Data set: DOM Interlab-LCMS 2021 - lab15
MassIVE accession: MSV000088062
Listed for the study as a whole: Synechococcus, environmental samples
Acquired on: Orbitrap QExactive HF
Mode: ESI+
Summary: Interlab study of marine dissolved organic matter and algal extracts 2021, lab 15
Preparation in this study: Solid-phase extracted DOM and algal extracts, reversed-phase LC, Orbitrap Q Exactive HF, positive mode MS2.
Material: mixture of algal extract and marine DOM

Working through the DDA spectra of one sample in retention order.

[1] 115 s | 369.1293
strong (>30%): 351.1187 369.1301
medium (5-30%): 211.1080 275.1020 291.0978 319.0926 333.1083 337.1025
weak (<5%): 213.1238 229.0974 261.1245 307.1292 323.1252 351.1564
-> C16H21N2O8+; most likely C16H20N2O8 as [M+H]+. No structure assigned.
Fragment ions: 211.1080 = C10H15N2O3+; 213.1238 = C10H17N2O3+; 229.0974 = C13H13N2O2+; 261.1245 = C14H17N2O3+; 291.0978 = C14H15N2O5+; 307.1292 = C15H19N2O5+; 319.0926 = C15H15N2O6+; 323.1252 = C15H19N2O6+; 333.1083 = C16H17N2O6+; 351.1187 = C16H19N2O7+; 369.1301 = C16H21N2O8+ precursor

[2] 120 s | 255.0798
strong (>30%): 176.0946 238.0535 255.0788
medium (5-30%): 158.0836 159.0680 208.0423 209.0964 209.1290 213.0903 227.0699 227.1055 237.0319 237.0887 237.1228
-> Composition C11H15N2O3S+; not identified further.
Fragment ions: 158.0836 = C10H10N2+•; 159.0680 = C10H9NO+•; 176.0946 = C10H12N2O+•; 208.0423 = C10H10NO2S+; 238.0535 = C11H12NO3S+; 255.0788 = C11H15N2O3S+ precursor

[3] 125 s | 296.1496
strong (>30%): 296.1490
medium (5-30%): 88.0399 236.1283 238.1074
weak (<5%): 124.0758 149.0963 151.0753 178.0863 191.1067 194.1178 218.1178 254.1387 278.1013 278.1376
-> C15H22NO5+; most likely C15H21NO5 as [M+H]+. No structure assigned.
Fragment ions: 88.0399 = C3H6NO2+; 124.0758 = C7H10NO+; 149.0963 = C10H13O+; 151.0753 = C9H11O2+; 178.0863 = C10H12NO2+; 191.1067 = C12H15O2+; 194.1178 = C11H16NO2+; 218.1178 = C13H16NO2+; 236.1283 = C13H18NO3+; 238.1074 = C12H16NO4+; 254.1387 = C13H20NO4+; 296.1490 = C15H22NO5+ precursor

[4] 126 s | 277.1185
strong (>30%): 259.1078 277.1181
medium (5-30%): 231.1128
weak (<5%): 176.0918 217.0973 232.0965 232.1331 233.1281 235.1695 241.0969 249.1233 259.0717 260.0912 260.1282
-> Composition C14H17N2O4+; not identified further.
Fragment ions: 217.0973 = C12H13N2O2+; 231.1128 = C13H15N2O2+; 241.0969 = C14H13N2O2+; 249.1233 = C13H17N2O3+; 259.1078 = C14H15N2O3+; 277.1181 = C14H17N2O4+ precursor

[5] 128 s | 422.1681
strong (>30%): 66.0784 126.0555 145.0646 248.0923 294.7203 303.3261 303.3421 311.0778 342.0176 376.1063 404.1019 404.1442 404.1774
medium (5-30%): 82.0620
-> No annotation.

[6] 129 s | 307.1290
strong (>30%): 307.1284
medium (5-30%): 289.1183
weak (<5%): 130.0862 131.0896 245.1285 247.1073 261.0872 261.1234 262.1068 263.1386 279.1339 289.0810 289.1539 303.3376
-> Composition C15H19N2O5+; not identified further.
Fragment ions: 130.0862 = C6H12NO2+; 245.1285 = C14H17N2O2+; 261.0872 = C13H13N2O4+; 261.1234 = C14H17N2O3+; 279.1339 = C14H19N2O4+; 289.1183 = C15H17N2O4+; 307.1284 = C15H19N2O5+ precursor

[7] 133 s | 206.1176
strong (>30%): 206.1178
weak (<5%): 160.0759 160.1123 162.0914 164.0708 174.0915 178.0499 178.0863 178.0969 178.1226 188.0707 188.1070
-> Composition C12H16NO2+; not identified further.
Fragment ions: 160.0759 = C10H10NO+; 160.1123 = C11H14N+; 162.0914 = C10H12NO+; 164.0708 = C9H10NO2+; 174.0915 = C11H12NO+; 178.0863 = C10H12NO2+; 178.1226 = C11H16NO+; 188.1070 = C12H14NO+; 206.1178 = C12H16NO2+ precursor

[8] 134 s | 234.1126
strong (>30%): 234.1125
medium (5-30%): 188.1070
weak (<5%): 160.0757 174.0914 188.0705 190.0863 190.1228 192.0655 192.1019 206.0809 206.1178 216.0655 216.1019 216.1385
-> Composition C13H16NO3+; not identified further.
Fragment ions: 160.0757 = C10H10NO+; 174.0914 = C11H12NO+; 188.0705 = C11H10NO2+; 188.1070 = C12H14NO+; 190.0863 = C11H12NO2+; 190.1228 = C12H16NO+; 192.0655 = C10H10NO3+; 192.1019 = C11H14NO2+; 206.0809 = C11H12NO3+; 206.1178 = C12H16NO2+; 216.1019 = C13H14NO2+; 234.1125 = C13H16NO3+ precursor

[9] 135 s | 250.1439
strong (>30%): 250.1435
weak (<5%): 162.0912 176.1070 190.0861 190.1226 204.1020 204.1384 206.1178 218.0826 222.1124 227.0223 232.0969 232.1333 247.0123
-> Composition C14H20NO3+; not identified further.
Fragment ions: 162.0912 = C10H12NO+; 176.1070 = C11H14NO+; 190.0861 = C11H12NO2+; 190.1226 = C12H16NO+; 204.1020 = C12H14NO2+; 204.1384 = C13H18NO+; 206.1178 = C12H16NO2+; 222.1124 = C12H16NO3+; 232.1333 = C14H18NO2+; 250.1435 = C14H20NO3+ precursor

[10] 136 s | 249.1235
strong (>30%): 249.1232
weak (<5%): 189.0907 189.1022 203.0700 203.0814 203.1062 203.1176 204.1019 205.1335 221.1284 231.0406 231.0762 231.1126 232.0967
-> Composition C13H17N2O3+; not identified further.
Fragment ions: 189.0907 = C12H13O2+; 189.1022 = C11H13N2O+; 203.0700 = C12H11O3+; 203.0814 = C11H11N2O2+; 203.1176 = C12H15N2O+; 204.1019 = C12H14NO2+; 205.1335 = C12H17N2O+; 221.1284 = C12H17N2O2+; 231.1126 = C13H15N2O2+; 232.0967 = C13H14NO3+; 249.1232 = C13H17N2O3+ precursor

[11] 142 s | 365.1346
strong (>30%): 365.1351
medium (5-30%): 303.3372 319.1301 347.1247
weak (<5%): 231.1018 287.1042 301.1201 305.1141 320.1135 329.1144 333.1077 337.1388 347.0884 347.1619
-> Tentative composition C17H21N2O7+.
Fragment ions: 231.1018 = C14H15O3+; 287.1042 = C15H15N2O4+; 301.1201 = C16H17N2O4+; 305.1141 = C15H17N2O5+; 319.1301 = C16H19N2O5+; 320.1135 = C16H18NO6+; 329.1144 = C17H17N2O5+; 347.1247 = C17H19N2O6+; 365.1351 = C17H21N2O7+ precursor

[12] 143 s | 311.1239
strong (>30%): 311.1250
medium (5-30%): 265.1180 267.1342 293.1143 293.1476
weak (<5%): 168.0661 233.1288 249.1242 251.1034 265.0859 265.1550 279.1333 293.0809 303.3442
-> C14H19N2O6+; most likely C14H18N2O6 as [M+H]+. No structure assigned.
Fragment ions: 168.0661 = C8H10NO3+; 233.1288 = C13H17N2O2+; 249.1242 = C13H17N2O3+; 251.1034 = C12H15N2O4+; 267.1342 = C13H19N2O4+; 293.1143 = C14H17N2O5+; 311.1250 = C14H19N2O6+ precursor
Candidates for C14H18N2O6 [M+H]+, with the chance of each: 5% Valine-betaxanthin, CC(C)C(N=CC=C1C=C(C(=O)O)NC(C(=O)O)C1)C(=O)O; 5% O=C(O)CCCCNC=CC1=CC(C(=O)O)=NC(C(=O)O)C1 (in silico); 90% none of these

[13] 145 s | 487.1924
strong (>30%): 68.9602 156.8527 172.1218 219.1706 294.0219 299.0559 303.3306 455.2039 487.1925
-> No confident match or formula.

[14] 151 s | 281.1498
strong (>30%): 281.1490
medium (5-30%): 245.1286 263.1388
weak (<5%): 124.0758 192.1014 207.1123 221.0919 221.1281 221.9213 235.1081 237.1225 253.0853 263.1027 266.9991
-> Composition C14H21N2O4+; not identified further.
Fragment ions: 124.0758 = C7H10NO+; 221.0919 = C11H13N2O3+; 221.1281 = C12H17N2O2+; 235.1081 = C12H15N2O3+; 245.1286 = C14H17N2O2+; 263.1388 = C14H19N2O3+; 281.1490 = C14H21N2O4+ precursor

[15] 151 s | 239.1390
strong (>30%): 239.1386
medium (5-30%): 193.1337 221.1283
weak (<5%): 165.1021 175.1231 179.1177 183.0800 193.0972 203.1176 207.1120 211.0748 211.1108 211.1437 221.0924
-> Composition C12H19N2O3+; not identified further.
Fragment ions: 165.1021 = C9H13N2O+; 175.1231 = C11H15N2+; 179.1177 = C10H15N2O+; 193.0972 = C10H13N2O2+; 193.1337 = C11H17N2O+; 203.1176 = C12H15N2O+; 221.1283 = C12H17N2O2+; 239.1386 = C12H19N2O3+ precursor

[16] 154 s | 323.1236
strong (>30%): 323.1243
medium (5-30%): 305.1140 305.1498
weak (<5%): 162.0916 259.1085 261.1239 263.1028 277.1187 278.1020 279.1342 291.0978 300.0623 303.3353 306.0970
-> Composition C15H19N2O6+; not identified further.
Fragment ions: 162.0916 = C10H12NO+; 259.1085 = C14H15N2O3+; 261.1239 = C14H17N2O3+; 263.1028 = C13H15N2O4+; 277.1187 = C14H17N2O4+; 279.1342 = C14H19N2O4+; 291.0978 = C14H15N2O5+; 305.1140 = C15H17N2O5+; 323.1243 = C15H19N2O6+ precursor

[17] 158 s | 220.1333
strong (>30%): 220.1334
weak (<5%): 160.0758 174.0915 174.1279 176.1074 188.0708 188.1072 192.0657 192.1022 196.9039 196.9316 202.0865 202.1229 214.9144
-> Composition C13H18NO2+; not identified further.
Fragment ions: 160.0758 = C10H10NO+; 174.0915 = C11H12NO+; 174.1279 = C12H16N+; 176.1074 = C11H14NO+; 188.1072 = C12H14NO+; 192.1022 = C11H14NO2+; 202.1229 = C13H16NO+; 220.1334 = C13H18NO2+ precursor

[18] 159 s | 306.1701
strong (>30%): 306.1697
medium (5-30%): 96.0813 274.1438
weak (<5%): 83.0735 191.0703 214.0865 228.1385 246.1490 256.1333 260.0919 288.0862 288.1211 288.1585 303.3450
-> C17H24NO4+; most likely C17H23NO4 as [M+H]+. No structure assigned.
Fragment ions: 96.0813 = C6H10N+; 191.0703 = C11H11O3+; 228.1385 = C15H18NO+; 246.1490 = C15H20NO2+; 256.1333 = C16H18NO2+; 274.1438 = C16H20NO3+; 306.1697 = C17H24NO4+ precursor
Candidates for C17H23NO4 [M+H]+, with the chance of each: 19% COC1CC=C2CCN3CCCC4(O)COC(=O)C=C4C23C1; 81% none of these

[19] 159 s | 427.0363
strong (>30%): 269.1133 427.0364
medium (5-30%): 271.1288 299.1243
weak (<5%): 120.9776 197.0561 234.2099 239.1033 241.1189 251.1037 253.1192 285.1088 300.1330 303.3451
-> Not annotated.

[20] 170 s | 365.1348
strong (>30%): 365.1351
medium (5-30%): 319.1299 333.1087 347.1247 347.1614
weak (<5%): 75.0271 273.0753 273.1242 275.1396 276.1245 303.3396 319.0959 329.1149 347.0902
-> Composition C17H21N2O7+; not identified further.
Fragment ions: 273.1242 = C15H17N2O3+; 275.1396 = C15H19N2O3+; 276.1245 = C15H18NO4+; 319.1299 = C16H19N2O5+; 329.1149 = C17H17N2O5+; 333.1087 = C16H17N2O6+; 347.1247 = C17H19N2O6+; 365.1351 = C17H21N2O7+ precursor

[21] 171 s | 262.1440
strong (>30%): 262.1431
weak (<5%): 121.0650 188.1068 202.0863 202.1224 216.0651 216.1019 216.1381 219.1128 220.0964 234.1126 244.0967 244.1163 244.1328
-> Composition C15H20NO3+; not identified further.
Fragment ions: 121.0650 = C8H9O+; 188.1068 = C12H14NO+; 202.0863 = C12H12NO2+; 202.1224 = C13H16NO+; 216.1019 = C13H14NO2+; 216.1381 = C14H18NO+; 234.1126 = C13H16NO3+; 262.1431 = C15H20NO3+ precursor

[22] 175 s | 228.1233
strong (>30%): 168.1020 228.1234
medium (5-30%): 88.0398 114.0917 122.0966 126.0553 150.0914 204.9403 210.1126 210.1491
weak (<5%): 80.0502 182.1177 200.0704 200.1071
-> C11H18NO4+; most likely C11H17NO4 as [M+H]+. No structure assigned.
Fragment ions: 80.0502 = C5H6N+; 88.0398 = C3H6NO2+; 114.0917 = C6H12NO+; 122.0966 = C8H12N+; 126.0553 = C6H8NO2+; 150.0914 = C9H12NO+; 168.1020 = C9H14NO2+; 182.1177 = C10H16NO2+; 210.1126 = C11H16NO3+; 228.1234 = C11H18NO4+ precursor

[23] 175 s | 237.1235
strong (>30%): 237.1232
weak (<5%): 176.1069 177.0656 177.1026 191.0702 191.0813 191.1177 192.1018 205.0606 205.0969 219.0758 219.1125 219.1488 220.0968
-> Composition C12H17N2O3+; not identified further.
Fragment ions: 176.1069 = C11H14NO+; 177.0656 = C9H9N2O2+; 177.1026 = C10H13N2O+; 191.0702 = C11H11O3+; 191.0813 = C10H11N2O2+; 191.1177 = C11H15N2O+; 192.1018 = C11H14NO2+; 205.0969 = C11H13N2O2+; 219.1125 = C12H15N2O2+; 220.0968 = C12H14NO3+; 237.1232 = C12H17N2O3+ precursor

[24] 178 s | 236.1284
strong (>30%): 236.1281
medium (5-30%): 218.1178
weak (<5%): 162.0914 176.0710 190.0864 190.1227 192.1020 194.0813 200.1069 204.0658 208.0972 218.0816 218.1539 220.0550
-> Composition C13H18NO3+; not identified further.
Fragment ions: 162.0914 = C10H12NO+; 176.0710 = C10H10NO2+; 190.0864 = C11H12NO2+; 190.1227 = C12H16NO+; 192.1020 = C11H14NO2+; 194.0813 = C10H12NO3+; 200.1069 = C13H14NO+; 208.0972 = C11H14NO3+; 218.1178 = C13H16NO2+; 236.1281 = C13H18NO3+ precursor

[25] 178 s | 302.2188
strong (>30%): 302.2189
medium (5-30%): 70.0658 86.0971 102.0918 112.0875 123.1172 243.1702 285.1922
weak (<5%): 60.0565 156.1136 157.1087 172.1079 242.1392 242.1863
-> C13H28N5O3+; most likely C13H27N5O3 as [M+H]+. No structure assigned.
Fragment ions: 70.0658 = C4H8N+; 86.0971 = C5H12N+; 102.0918 = C5H12NO+; 112.0875 = C5H10N3+; 123.1172 = C9H15+; 156.1136 = C7H14N3O+; 157.1087 = C6H13N4O+; 172.1079 = C7H14N3O2+; 242.1863 = C12H24N3O2+; 243.1702 = C12H23N2O3+; 285.1922 = C13H25N4O3+; 302.2189 = C13H28N5O3+ precursor

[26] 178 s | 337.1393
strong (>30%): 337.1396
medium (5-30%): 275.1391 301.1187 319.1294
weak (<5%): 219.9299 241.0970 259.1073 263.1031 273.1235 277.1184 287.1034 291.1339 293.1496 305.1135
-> Tentative composition C16H21N2O6+.
Fragment ions: 241.0970 = C14H13N2O2+; 263.1031 = C13H15N2O4+; 273.1235 = C15H17N2O3+; 275.1391 = C15H19N2O3+; 277.1184 = C14H17N2O4+; 287.1034 = C15H15N2O4+; 291.1339 = C15H19N2O4+; 293.1496 = C15H21N2O4+; 301.1187 = C16H17N2O4+; 305.1135 = C15H17N2O5+; 319.1294 = C16H19N2O5+; 337.1396 = C16H21N2O6+ precursor

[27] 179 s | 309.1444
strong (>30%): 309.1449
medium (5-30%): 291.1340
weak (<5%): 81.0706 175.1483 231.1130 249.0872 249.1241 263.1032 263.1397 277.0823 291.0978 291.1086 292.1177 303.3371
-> C15H21N2O5+; most likely C15H20N2O5 as [M+H]+. No structure assigned.
Fragment ions: 81.0706 = C6H9+; 175.1483 = C13H19+; 231.1130 = C13H15N2O2+; 249.0872 = C12H13N2O4+; 249.1241 = C13H17N2O3+; 263.1032 = C13H15N2O4+; 263.1397 = C14H19N2O3+; 291.1340 = C15H19N2O4+; 309.1449 = C15H21N2O5+ precursor

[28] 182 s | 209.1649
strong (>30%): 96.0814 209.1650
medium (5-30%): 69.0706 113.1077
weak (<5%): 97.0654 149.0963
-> Composition C12H21N2O+; not identified further.
Fragment ions: 69.0706 = C5H9+; 96.0814 = C6H10N+; 97.0654 = C6H9O+; 113.1077 = C6H13N2+; 149.0963 = C10H13O+; 209.1650 = C12H21N2O+ precursor
Candidates for C12H20N2O [M+H]+, with the chance of each: 12% 1-(3,4,5,6-tetrahydro-2H-azepin-7-yl)azepan-2-one, O=C1CCCCCN1C1=NCCCCC1; 88% none of these

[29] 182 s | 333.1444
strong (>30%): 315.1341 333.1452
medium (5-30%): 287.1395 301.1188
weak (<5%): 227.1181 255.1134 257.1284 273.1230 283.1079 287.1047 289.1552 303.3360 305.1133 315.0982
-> Composition C17H21N2O5+; not identified further.
Fragment ions: 227.1181 = C14H15N2O+; 255.1134 = C15H15N2O2+; 257.1284 = C15H17N2O2+; 283.1079 = C16H15N2O3+; 287.1395 = C16H19N2O3+; 289.1552 = C16H21N2O3+; 301.1188 = C16H17N2O4+; 305.1133 = C15H17N2O5+; 315.1341 = C17H19N2O4+; 333.1452 = C17H21N2O5+ precursor

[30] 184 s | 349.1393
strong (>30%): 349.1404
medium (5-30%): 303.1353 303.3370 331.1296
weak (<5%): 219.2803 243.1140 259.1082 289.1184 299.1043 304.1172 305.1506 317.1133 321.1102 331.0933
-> Composition C17H21N2O6+; not identified further.
Fragment ions: 243.1140 = C14H15N2O2+; 259.1082 = C14H15N2O3+; 289.1184 = C15H17N2O4+; 299.1043 = C16H15N2O4+; 303.1353 = C16H19N2O4+; 305.1506 = C16H21N2O4+; 317.1133 = C16H17N2O5+; 331.1296 = C17H19N2O5+; 349.1404 = C17H21N2O6+ precursor

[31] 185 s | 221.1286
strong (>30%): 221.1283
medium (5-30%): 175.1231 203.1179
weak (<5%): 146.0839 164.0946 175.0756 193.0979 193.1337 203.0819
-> Composition C12H17N2O2+; not identified further.
Fragment ions: 175.0756 = C11H11O2+; 175.1231 = C11H15N2+; 193.0979 = C10H13N2O2+; 193.1337 = C11H17N2O+; 203.1179 = C12H15N2O+; 221.1283 = C12H17N2O2+ precursor

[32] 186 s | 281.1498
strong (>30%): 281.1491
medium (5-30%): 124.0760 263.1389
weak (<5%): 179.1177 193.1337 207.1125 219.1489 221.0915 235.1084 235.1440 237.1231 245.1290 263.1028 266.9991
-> Composition C14H21N2O4+; not identified further.
Fragment ions: 124.0760 = C7H10NO+; 179.1177 = C10H15N2O+; 193.1337 = C11H17N2O+; 207.1125 = C11H15N2O2+; 219.1489 = C13H19N2O+; 235.1084 = C12H15N2O3+; 235.1440 = C13H19N2O2+; 237.1231 = C12H17N2O3+; 245.1290 = C14H17N2O2+; 263.1389 = C14H19N2O3+; 281.1491 = C14H21N2O4+ precursor

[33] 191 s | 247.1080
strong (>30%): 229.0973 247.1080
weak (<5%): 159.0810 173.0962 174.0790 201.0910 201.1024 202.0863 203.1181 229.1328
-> Composition C13H15N2O3+; not identified further.
Fragment ions: 159.0810 = C11H11O+; 173.0962 = C12H13O+; 201.1024 = C12H13N2O+; 202.0863 = C12H12NO2+; 203.1181 = C12H15N2O+; 229.0973 = C13H13N2O2+; 247.1080 = C13H15N2O3+ precursor
